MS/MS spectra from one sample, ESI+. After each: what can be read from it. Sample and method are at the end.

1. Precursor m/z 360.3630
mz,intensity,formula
91.054,16,C7H7+
268.300,73,C18H38N+ (C7H8 lost)
269.302,13,
270.309,3,
296.333,3,C20H42N+ (C5H4 lost)
310.343,4,C21H44N+ (C4H2 lost)
322.350,3,C22H44N+ (C3H2 lost)
340.355,9,
341.360,4,
360.363,100,precursor
Call: [M]+ of C25H46N: Cetalkonium, CCCCCCCCCCCCCCCC[N+](C)(C)Cc1ccccc1, or an isomer much like it. Class: Benzene and substituted derivatives. RT 9.1 min.
Chance of each structure for C25H46N [M]+: Cetalkonium, CCCCCCCCCCCCCCCC[N+](C)(C)Cc1ccccc1, p=0.95 | none of these, p=0.05

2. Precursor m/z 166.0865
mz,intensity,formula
91.052,6,
93.070,7,C7H9+ (C2H3NO2 lost)
102.046,7,
103.055,100,C8H7+ (CH5NO2 lost)
104.057,24,
107.046,5,
118.067,8,
119.074,7,
120.080,96,C8H10N+ (CH2O2 lost)
121.084,17,
Call: Level 3: C9H11NO2 | [M+H]+ | Phenylalanine or isomer | c1cccc(CC(N)C(=O)O)c1. (Organic acids and derivatives > Carboxylic acids and derivatives). RT 1.0 min.

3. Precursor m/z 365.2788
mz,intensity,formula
126.052,25,C4H9NNaO2+
178.119,4,C9H17NNaO+
182.191,9,C12H24N+
183.175,8,C12H23O+
240.232,100,C15H30NO+
241.235,20,
262.214,43,
307.273,100,
308.275,17,
309.278,4,
347.305,6,
355.260,4,
365.280,29,precursor
Call: [M+Na]+ of C19H38N2O3: Lauramidopropyl betaine, CCCCCCCCCCCC(=O)NCCC[N+](C)(C)CC(=O)[O-], or an isomer much like it. RT 6.2 min.
Chance of each structure for C19H38N2O3 [M+Na]+: Lauramidopropyl betaine, CCCCCCCCCCCC(=O)NCCC[N+](C)(C)CC(=O)[O-], p=0.97 | none of these, p=0.03

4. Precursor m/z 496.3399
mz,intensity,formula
104.107,18,C5H14NO+
125.001,5,C2H6O4P+
143.034,4,C6H7O4+
145.049,7,C6H9O4+
164.985,5,
184.074,100,
185.075,9,
258.111,5,
313.274,6,C19H37O3+
478.327,8,C24H49NO6P+ (H2O lost)
496.343,16,precursor
Call: [M+H]+ of LPC 16:0, C24H50NO7P (rule-based lipid annotation). Branching and the place of the chain on the backbone are not determined. RT 7.8 min.

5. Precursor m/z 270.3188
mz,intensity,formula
156.174,4,C10H22N+
158.191,54,C10H24N+
159.193,5,
270.318,100,precursor
Call: The ion is C18H40N+. Class: Organonitrogen compounds. RT 7.5 min.
Chance of each structure for C18H40N [M]+: Dimethyldioctylammonium, CCCCCCCC[N+](C)(C)CCCCCCCC, p=0.47 | none of these, p=0.53

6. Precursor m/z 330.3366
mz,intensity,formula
91.053,10,
240.269,100,C16H34N+ (C4H10O2 lost)
241.270,16,
312.326,5,C20H42NO+ (H2O lost)
Call: The ion is C20H44NO2+. RT 8.4 min.

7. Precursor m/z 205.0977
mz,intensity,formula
91.054,5,C7H7+
115.054,31,C9H7+ (C2H6N2O2 lost)
116.057,6,
117.057,14,
118.065,90,C8H8N+ (*c1c[nH]c2ccccc12)
119.067,10,
127.056,4,C10H7+ (CH6N2O2 lost)
130.065,28,C9H8N+ indolylmethyl (quinolinium)
131.070,11,
132.081,26,C9H10N+ (*Cc1c[nH]c2ccccc12)
133.086,10,
140.050,7,
142.065,21,C10H8N+ (CH5NO2 lost)
143.073,69,
144.044,5,
144.080,29,C10H10N+ (CH3NO2 lost)
145.083,8,
146.060,100,C9H8NO+ (C2H5NO lost)
147.063,17,
159.092,14,C10H11N2+ tryptophan immonium
160.076,5,
170.061,17,C11H8NO+ (H2O + NH3 lost)
171.060,6,
188.070,23,C11H10NO2+ (NH3 lost)
189.071,7,
Call: [M+H]+, C11H12N2O2, NC(Cc1c[nH]c2ccccc12)C(=O)O, Tryptophan [level 2] Stereochemistry is not determined. Class: Organoheterocyclic compounds / Indoles and derivatives. RT 2.7 min.

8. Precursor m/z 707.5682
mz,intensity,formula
240.234,20,C15H30NO+
262.214,17,
307.273,20,
365.278,100,
366.280,32,
367.287,5,
Call: The ion is C38H76N4NaO6+. Class: Carboxylic acids and derivatives. RT 6.3 min.

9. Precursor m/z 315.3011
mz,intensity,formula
227.201,14,C14H27O2+ (C4H12N2 lost)
254.249,100,C16H32NO+ (C2H7NO lost)
255.250,33,
298.275,13,C18H36NO2+ (NH3 lost)
Call: Ion C18H39N2O2+, likely [M+H]+ of C18H38N2O2; structure open. RT 6.9 min.
Chance of each structure for C18H38N2O2 [M+H]+: N-[2-(2-hydroxyethylamino)ethyl]tetradecanamide, CCCCCCCCCCCCCC(=O)NCCNCCO, p=0.30 | N-(2-aminoethyl)-N-(2-hydroxyethyl)tetradecanamide, CCCCCCCCCCCCCC(=O)N(CCN)CCO, p=0.07 | none of these, p=0.63

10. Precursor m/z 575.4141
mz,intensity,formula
177.113,3,C8H17O4+
283.173,2,C12H27O7+
493.280,2,
575.414,100,precursor
Call: Ion C29H60NaO9+, likely [M+Na]+ of C29H60O9; structure open. Class: Organooxygen compounds. This ion alone may not settle the call. RT 9.2 min.

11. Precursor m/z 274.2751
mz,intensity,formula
132.102,4,C6H14NO2+
134.116,8,C6H16NO2+
135.126,2,
184.204,2,C12H26N+ (C4H10O2 lost)
186.222,11,C12H28N+ (C4H8O2 lost)
187.228,2,
274.275,100,precursor
Call: Ion C16H36NO2+, likely [M]+ of C16H36NO2; structure open. RT 5.7 min.
Chance of each structure for C16H36NO2 [M]+: decyl-[2-(2-hydroxyethoxy)ethyl]-dimethylazanium, CCCCCCCCCC[N+](C)(C)CCOCCO, p=0.19 | decyl-(2-hydroxy-3-methoxypropyl)-dimethylazanium, CCCCCCCCCC[N+](C)(C)CC(O)COC, p=0.14 | CCCCCCCCCC[N+](C)(C)CCC(O)CO (in silico), p=0.04 | none of these, p=0.63

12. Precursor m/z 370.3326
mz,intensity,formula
281.248,100,C18H33O2+ (C4H11NO lost)
282.251,18,
308.295,20,C20H38NO+ (C2H6O2 lost)
309.299,7,
352.320,4,C22H42NO2+ (H2O lost)
370.333,6,precursor
Call: The ion is C22H44NO3+. RT 7.8 min.

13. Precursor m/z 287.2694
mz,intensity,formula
226.216,100,C14H28NO+ (C2H7NO lost)
227.220,20,
270.242,14,C16H32NO2+ (NH3 lost)
271.245,4,
Call: Ion C16H35N2O2+, likely [M+H]+ of C16H34N2O2; structure open. RT 6.2 min.
Chance of each structure for C16H34N2O2 [M+H]+: N-[2-(2-hydroxyethylamino)ethyl]dodecanamide, CCCCCCCCCCCC(=O)NCCNCCO, p=0.47 | N-(2-aminoethyl)-N-(2-hydroxyethyl)dodecanamide, CCCCCCCCCCCC(=O)N(CCN)CCO, p=0.05 | none of these, p=0.48

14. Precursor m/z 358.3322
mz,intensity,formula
254.249,7,C16H32NO+
269.249,100,C17H33O2+ (C4H11NO lost)
270.251,26,
296.294,20,C19H38NO+ (C2H6O2 lost)
297.298,8,
358.329,6,precursor
Call: The ion is C21H44NO3+. Class: Fatty Acyls. RT 8.0 min.

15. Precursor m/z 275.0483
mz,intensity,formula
182.085,5,
188.067,4,
193.077,7,C13H9N2+ (*c1ccc2[nH]c(-c3ccccc3)nc2c1)
194.084,42,
195.090,24,C13H11N2+ (*c1ccc2[nH]c(-c3ccccc3)nc2c1)
210.080,5,
211.087,6,C13H11N2O+ (O2S lost)
226.072,23,
227.076,12,
275.048,100,precursor
Call: Level 2: Ensulizole | C13H10N2O3S | [M+H]+ | c1ccc(-c2nc3cc(S(=O)(=O)O)ccc3[nH]2)cc1 Regioisomers cannot be ruled out by MS2. RT 3.2 min.

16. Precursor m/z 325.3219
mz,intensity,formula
98.086,1,
141.102,1,C7H13N2O+
281.294,6,C18H37N2+ (C2H4O lost)
282.302,1,
296.296,10,C19H38NO+ (CH3N lost)
297.295,1,
307.309,1,C20H39N2+ (H2O lost)
310.311,2,
323.304,1,
325.322,100,precursor
Call: Ion C20H41N2O+, likely [M+H]+ of C20H40N2O; structure open. RT 7.8 min.
Chance of each structure for C20H40N2O [M+H]+: 2-(2-pentadecyl-4,5-dihydroimidazol-1-yl)ethanol, CCCCCCCCCCCCCCCC1=NCCN1CCO, p=0.44 | none of these, p=0.56

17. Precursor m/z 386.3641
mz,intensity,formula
297.279,100,C19H37O2+ (C4H11NO lost)
298.282,22,
324.326,14,C21H42NO+ (C2H6O2 lost)
386.362,8,precursor
Call: The ion is C23H48NO3+. Class: Fatty Acyls. RT 8.7 min.

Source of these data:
Species named by the depositors: Homo sapiens
Acquired on: maXis
Preparation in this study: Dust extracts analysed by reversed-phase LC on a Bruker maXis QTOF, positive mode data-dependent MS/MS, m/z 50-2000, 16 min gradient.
Health: asthma
Material: child mattress dust
Project: Mattress Dust
MassIVE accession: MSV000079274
